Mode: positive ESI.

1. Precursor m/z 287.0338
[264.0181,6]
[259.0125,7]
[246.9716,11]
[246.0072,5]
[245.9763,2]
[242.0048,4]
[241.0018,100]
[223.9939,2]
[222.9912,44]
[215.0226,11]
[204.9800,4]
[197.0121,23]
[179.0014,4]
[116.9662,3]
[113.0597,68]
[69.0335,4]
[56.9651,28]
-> No annotation. Observed at 1.3 min.

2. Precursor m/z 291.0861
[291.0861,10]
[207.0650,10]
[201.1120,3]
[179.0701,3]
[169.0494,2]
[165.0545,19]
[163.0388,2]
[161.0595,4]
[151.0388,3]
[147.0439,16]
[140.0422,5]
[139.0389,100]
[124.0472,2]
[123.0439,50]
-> epicatechin, C15H14O6, [M+H]+, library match (level 2). SMILES C1c2c(O)cc(O)cc2OC(c2ccc(O)c(O)c2)C1O The spectrum does not separate it from 3`,4,4`,5,7-Pentahydroxyflavan (Oc1cc(O)c2c(c1)OC(c1ccc(O)c(O)c1)CC2O). Observed at 1.4 min.
Fragment ions: m/z 123.0439 C7H7O2+; m/z 139.0389 C7H7O3+; m/z 147.0439 C9H7O2+; m/z 151.0388 C8H7O3+; m/z 161.0595 C10H9O2+; m/z 163.0388 C9H7O3+; m/z 165.0545 C9H9O3+; m/z 169.0494 C8H9O4+; m/z 179.0701 C10H11O3+; m/z 207.0650 C11H11O4+ loss of C4H4O2; m/z 291.0861 C15H15O6+ precursor

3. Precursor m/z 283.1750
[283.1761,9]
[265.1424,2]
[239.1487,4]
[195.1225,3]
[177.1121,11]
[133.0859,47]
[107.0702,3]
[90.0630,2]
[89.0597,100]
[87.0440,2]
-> Hexaethylene glycol, C12H26O7, [M+H]+, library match (level 2). SMILES OCCOCCOCCOCCOCCOCCO. Observed at 1.4 min.
Fragment ions: m/z 87.0440 C4H7O2+; m/z 89.0597 C4H9O2+ (*CCOCCO); m/z 133.0859 C6H13O3+ (*CCOCCOCCO); m/z 177.1121 C8H17O4+ (*CCOCCOCCOCCO); m/z 195.1225 C8H19O5+ (*OCCOCCOCCOCCO); m/z 239.1487 C10H23O6+ loss of C2H4O; m/z 283.1761 C12H27O7+ precursor

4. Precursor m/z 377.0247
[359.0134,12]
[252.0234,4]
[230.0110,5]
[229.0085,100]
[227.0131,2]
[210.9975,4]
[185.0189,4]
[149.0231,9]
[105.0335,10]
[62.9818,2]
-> Unassigned. Observed at 1.4 min.

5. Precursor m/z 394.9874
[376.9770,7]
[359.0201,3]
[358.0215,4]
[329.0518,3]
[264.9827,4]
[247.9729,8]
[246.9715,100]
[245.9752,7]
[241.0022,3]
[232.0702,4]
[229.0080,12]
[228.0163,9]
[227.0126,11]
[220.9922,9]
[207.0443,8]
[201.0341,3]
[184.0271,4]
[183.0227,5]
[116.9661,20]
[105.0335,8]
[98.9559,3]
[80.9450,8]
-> No annotation. Observed at 1.4 min.

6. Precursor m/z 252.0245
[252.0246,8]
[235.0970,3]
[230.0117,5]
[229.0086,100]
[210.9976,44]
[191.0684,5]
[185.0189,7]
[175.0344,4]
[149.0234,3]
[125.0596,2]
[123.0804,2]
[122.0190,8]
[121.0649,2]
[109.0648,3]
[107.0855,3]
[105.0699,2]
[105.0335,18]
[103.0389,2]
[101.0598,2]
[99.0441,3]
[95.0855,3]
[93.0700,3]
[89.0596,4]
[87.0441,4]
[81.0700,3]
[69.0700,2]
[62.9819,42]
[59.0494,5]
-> No confident match or formula. Observed at 1.5 min.

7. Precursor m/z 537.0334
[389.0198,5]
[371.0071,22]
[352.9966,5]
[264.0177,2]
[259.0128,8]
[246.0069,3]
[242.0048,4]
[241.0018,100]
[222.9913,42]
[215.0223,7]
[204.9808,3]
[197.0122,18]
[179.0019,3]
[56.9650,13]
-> Not annotated. Observed at 1.5 min.

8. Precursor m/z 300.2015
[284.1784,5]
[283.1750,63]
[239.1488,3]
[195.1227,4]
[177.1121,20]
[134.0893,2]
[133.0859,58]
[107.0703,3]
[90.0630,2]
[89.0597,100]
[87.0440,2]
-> Best structure, with high confidence: Hexaethylene glycol, OCCOCCOCCOCCOCCOCCO (C12H26O7, [M+NH4]+). Estimated probability 0.94. Observed at 1.5 min.
Candidates for C12H26O7 [M+NH4]+, with the chance of each: Hexaethylene glycol, OCCOCCOCCOCCOCCOCCO, p=0.94; not listed, p=0.06
Fragment ions: m/z 89.0597 C4H9O2+ (*CCOCCO); m/z 133.0859 C6H13O3+ (*CCOCCOCCO); m/z 283.1750 C12H27O7+ loss of NH3

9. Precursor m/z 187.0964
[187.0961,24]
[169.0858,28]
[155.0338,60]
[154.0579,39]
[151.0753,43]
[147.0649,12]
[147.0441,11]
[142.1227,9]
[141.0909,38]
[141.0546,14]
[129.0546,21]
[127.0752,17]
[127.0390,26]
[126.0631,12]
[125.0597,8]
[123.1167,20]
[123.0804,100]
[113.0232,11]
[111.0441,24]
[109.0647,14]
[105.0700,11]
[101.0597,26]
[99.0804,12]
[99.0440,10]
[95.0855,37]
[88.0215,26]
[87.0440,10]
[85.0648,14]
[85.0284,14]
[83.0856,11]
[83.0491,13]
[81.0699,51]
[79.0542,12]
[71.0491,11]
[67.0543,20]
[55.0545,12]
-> Ion C9H15O4+, likely [M+H]+ of C9H14O4; structure open. Estimated probability 0.92. Observed at 1.5 min.
Fragment ions: m/z 55.0545 C4H7+; m/z 67.0543 C5H7+; m/z 71.0491 C4H7O+; m/z 79.0542 C6H7+; m/z 81.0699 C6H9+; m/z 83.0491 C5H7O+; m/z 83.0856 C6H11+; m/z 85.0284 C4H5O2+; m/z 85.0648 C5H9O+; m/z 87.0440 C4H7O2+; m/z 95.0855 C7H11+ loss of C2H4O4; m/z 99.0440 C5H7O2+ loss of C4H8O2; m/z 99.0804 C6H11O+ loss of C3H4O3; m/z 101.0597 C5H9O2+ loss of C4H6O2; m/z 105.0700 C8H9+ loss of CH6O4; m/z 109.0647 C7H9O+ loss of C2H6O3; m/z 111.0441 C6H7O2+ loss of C3H8O2; m/z 113.0232 C5H5O3+ loss of C4H10O; m/z 123.0804 C8H11O+ loss of CH2O2 + H2O; m/z 125.0597 C7H9O2+ loss of C2H6O2; m/z 127.0390 C6H7O3+ loss of C3H8O; m/z 127.0752 C7H11O2+ loss of C2H4O2; m/z 129.0546 C6H9O3+ loss of C3H6O; m/z 141.0546 C7H9O3+ loss of C2H6O; m/z 141.0909 C8H13O2+ loss of CH2O2; m/z 147.0649 C6H11O4+ loss of C3H4; m/z 151.0753 C9H11O2+ loss of 2 H2O; m/z 169.0858 C9H13O3+ loss of H2O; m/z 187.0961 C9H15O4+ precursor

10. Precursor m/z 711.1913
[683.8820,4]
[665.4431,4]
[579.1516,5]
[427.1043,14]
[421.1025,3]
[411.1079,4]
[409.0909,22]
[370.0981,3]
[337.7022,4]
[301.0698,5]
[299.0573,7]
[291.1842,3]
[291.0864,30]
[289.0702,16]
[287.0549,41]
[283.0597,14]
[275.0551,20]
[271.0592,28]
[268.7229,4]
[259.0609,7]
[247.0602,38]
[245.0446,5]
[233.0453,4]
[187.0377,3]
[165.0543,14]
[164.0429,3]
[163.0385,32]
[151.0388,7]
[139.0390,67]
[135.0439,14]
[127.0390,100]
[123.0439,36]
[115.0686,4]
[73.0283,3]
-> Ion C35H35O16+, likely [M+H]+ of C35H34O16; structure open. Estimated probability 0.96. Observed at 1.6 min.
Candidates for C35H34O16 [M+H]+, with the chance of each: Oc1cc(O)c2c(c1)OC(c1ccc(O)c(O)c1)C(OC1OCC(O)C(O)C1O)C2c1c(O)cc(O)c2c1OC(c1ccc(O)c(O)c1)C(O)C2 (in silico), p=0.16; Oc1cc(O)c2c(c1)OC(c1ccc(O)c(O)c1)C(O)C2c1c(OC2OCC(O)C(O)C2O)cc(O)c2c1OC(c1ccc(O)c(O)c1)C(O)C2, p=0.06; not listed, p=0.78
Fragment ions: m/z 123.0439 C7H7O2+; m/z 127.0390 C6H7O3+; m/z 135.0439 C8H7O2+; m/z 139.0390 C7H7O3+; m/z 151.0388 C8H7O3+; m/z 163.0385 C9H7O3+; m/z 165.0543 C9H9O3+; m/z 245.0446 C13H9O5+; m/z 247.0602 C13H11O5+; m/z 259.0609 C14H11O5+; m/z 271.0592 C15H11O5+; m/z 275.0551 C14H11O6+; m/z 283.0597 C16H11O5+; m/z 287.0549 C15H11O6+; m/z 289.0702 C15H13O6+; m/z 291.0864 C15H15O6+; m/z 301.0698 C16H13O6+; m/z 409.0909 C22H17O8+; m/z 411.1079 C22H19O8+

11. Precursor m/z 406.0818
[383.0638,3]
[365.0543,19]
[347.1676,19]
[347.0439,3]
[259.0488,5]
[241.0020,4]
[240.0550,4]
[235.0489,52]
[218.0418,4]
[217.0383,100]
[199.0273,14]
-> Unassigned. Observed at 1.6 min.

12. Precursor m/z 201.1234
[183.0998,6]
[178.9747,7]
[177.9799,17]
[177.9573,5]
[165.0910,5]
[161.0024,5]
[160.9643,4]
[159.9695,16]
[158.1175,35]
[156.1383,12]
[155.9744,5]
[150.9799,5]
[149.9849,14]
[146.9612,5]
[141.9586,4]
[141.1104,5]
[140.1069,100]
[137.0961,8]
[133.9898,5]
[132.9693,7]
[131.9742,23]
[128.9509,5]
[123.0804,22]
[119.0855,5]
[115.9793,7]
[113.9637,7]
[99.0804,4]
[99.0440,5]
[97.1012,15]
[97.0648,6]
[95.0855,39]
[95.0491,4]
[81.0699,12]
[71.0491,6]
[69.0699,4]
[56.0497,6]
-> The ion is C9H17N2O3+. Estimated probability 1.00. Observed at 1.7 min.
Fragment ions: m/z 56.0497 C3H6N+; m/z 69.0699 C5H9+; m/z 71.0491 C4H7O+; m/z 81.0699 C6H9+; m/z 95.0491 C6H7O+; m/z 95.0855 C7H11+; m/z 97.0648 C6H9O+; m/z 97.1012 C7H13+; m/z 99.0440 C5H7O2+; m/z 99.0804 C6H11O+; m/z 123.0804 C8H11O+ loss of CH6N2O2; m/z 140.1069 C8H14NO+ loss of CH3NO2; m/z 158.1175 C8H16NO2+ loss of HNCO

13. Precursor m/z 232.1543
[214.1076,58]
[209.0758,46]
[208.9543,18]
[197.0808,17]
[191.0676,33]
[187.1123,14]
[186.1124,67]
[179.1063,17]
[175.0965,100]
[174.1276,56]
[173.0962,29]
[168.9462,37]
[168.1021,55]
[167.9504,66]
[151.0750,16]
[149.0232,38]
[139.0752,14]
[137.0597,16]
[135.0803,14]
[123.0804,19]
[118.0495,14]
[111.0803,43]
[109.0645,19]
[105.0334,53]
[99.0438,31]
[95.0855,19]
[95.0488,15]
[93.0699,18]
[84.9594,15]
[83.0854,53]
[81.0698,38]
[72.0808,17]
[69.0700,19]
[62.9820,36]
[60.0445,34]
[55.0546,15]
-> The ion is C11H22NO4+. Estimated probability 0.99. Observed at 1.7 min.
Fragment ions: m/z 55.0546 C4H7+; m/z 60.0445 C2H6NO+; m/z 69.0700 C5H9+; m/z 72.0808 C4H10N+; m/z 81.0698 C6H9+; m/z 83.0854 C6H11+; m/z 93.0699 C7H9+; m/z 95.0488 C6H7O+; m/z 95.0855 C7H11+; m/z 99.0438 C5H7O2+; m/z 105.0334 C7H5O+; m/z 109.0645 C7H9O+; m/z 111.0803 C7H11O+; m/z 118.0495 C4H8NO3+; m/z 123.0804 C8H11O+; m/z 135.0803 C9H11O+ loss of C2H11NO3; m/z 137.0597 C8H9O2+ loss of C3H13NO2; m/z 139.0752 C8H11O2+ loss of C3H11NO2; m/z 151.0750 C9H11O2+ loss of C2H11NO2; m/z 168.1021 C9H14NO2+ loss of C2H8O2; m/z 175.0965 C8H15O4+ loss of C3H7N; m/z 179.1063 C11H15O2+ loss of 2 H2O + NH3; m/z 186.1124 C9H16NO3+ loss of C2H6O

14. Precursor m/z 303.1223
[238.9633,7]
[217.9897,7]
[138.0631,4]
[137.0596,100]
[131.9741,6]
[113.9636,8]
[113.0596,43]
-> Ion C17H19O5+, likely [M+H]+ of C17H18O5; structure open. Estimated probability 0.91. Observed at 1.8 min.
Fragment ions: m/z 113.0596 C6H9O2+; m/z 137.0596 C8H9O2+

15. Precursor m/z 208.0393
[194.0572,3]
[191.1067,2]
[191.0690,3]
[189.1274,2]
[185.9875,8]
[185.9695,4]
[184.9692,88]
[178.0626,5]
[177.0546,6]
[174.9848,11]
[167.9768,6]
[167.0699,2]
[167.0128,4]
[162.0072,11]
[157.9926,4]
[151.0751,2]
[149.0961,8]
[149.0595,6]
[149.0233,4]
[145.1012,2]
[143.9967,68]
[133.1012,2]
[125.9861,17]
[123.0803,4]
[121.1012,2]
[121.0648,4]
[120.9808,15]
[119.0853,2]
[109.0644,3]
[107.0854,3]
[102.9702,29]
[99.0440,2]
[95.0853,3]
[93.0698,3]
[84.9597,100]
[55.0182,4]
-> No annotation. Observed at 1.9 min.

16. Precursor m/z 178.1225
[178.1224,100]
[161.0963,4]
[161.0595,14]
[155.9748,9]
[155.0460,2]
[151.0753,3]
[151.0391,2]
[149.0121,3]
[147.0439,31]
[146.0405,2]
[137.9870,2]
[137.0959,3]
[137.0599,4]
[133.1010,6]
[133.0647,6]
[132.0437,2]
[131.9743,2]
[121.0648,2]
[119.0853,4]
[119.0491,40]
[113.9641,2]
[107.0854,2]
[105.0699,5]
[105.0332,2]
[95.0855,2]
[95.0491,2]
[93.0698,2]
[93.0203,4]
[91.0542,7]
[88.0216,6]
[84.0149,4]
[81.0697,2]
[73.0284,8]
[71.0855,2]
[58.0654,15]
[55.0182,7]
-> The ion is C11H16NO+. Estimated probability 0.94. Observed at 1.9 min.
Candidates for C11H16NO [M]+, with the chance of each: trimethyl(phenacyl)azanium, C[N+](C)(C)CC(=O)c1ccccc1, p=0.33; not listed, p=0.67
Fragment ions: m/z 55.0182 C3H3O+; m/z 58.0654 C3H8N+; m/z 71.0855 C5H11+; m/z 81.0697 C6H9+ loss of C5H7NO; m/z 91.0542 C7H7+ loss of C4H9NO; m/z 93.0203 C5H3NO+•; m/z 93.0698 C7H9+ loss of C4H7NO; m/z 95.0491 C6H7O+ loss of C5H9N; m/z 95.0855 C7H11+ loss of C4H5NO; m/z 105.0332 C7H5O+ loss of C4H11N; m/z 105.0699 C8H9+ loss of C3H7NO; m/z 107.0854 C8H11+ loss of C3H5NO; m/z 119.0491 C8H7O+ loss of C3H9N; m/z 119.0853 C9H11+ loss of C2H5NO; m/z 121.0648 C8H9O+ loss of C3H7N; m/z 133.0647 C9H9O+ loss of C2H7N; m/z 133.1010 C10H13+ loss of CH3NO; m/z 137.0959 C9H13O+ loss of C2H3N; m/z 161.0963 C11H13O+ loss of NH3; m/z 178.1224 C11H16NO+ precursor

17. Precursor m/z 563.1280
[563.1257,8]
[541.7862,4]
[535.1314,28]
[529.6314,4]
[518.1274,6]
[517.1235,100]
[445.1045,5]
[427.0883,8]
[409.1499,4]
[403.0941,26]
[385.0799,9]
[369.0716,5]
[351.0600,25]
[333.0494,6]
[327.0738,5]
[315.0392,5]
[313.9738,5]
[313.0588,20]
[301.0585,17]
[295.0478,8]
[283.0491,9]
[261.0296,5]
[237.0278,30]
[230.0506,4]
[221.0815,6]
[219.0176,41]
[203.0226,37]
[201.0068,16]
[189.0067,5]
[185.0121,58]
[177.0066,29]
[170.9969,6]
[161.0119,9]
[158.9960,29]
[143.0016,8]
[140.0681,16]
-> No annotation. Observed at 2.1 min.

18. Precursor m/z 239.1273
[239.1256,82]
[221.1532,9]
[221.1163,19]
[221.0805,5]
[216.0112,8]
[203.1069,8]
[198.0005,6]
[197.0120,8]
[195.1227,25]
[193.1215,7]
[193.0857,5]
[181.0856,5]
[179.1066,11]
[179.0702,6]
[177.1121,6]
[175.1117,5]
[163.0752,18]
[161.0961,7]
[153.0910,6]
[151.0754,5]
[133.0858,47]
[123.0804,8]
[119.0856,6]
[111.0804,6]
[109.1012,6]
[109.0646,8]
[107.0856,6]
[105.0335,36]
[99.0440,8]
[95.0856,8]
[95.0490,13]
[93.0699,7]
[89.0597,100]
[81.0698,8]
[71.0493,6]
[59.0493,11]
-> No confident match or formula. Observed at 2.1 min.

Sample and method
Source given for the study: built environment
Acquired on: Q Exactive
This injection: surface location: stair_handrail; setting: research building; extract: 50% ethanol; method: C18 positive ESI Q Exactive Plus; material: wood surface swab
Project: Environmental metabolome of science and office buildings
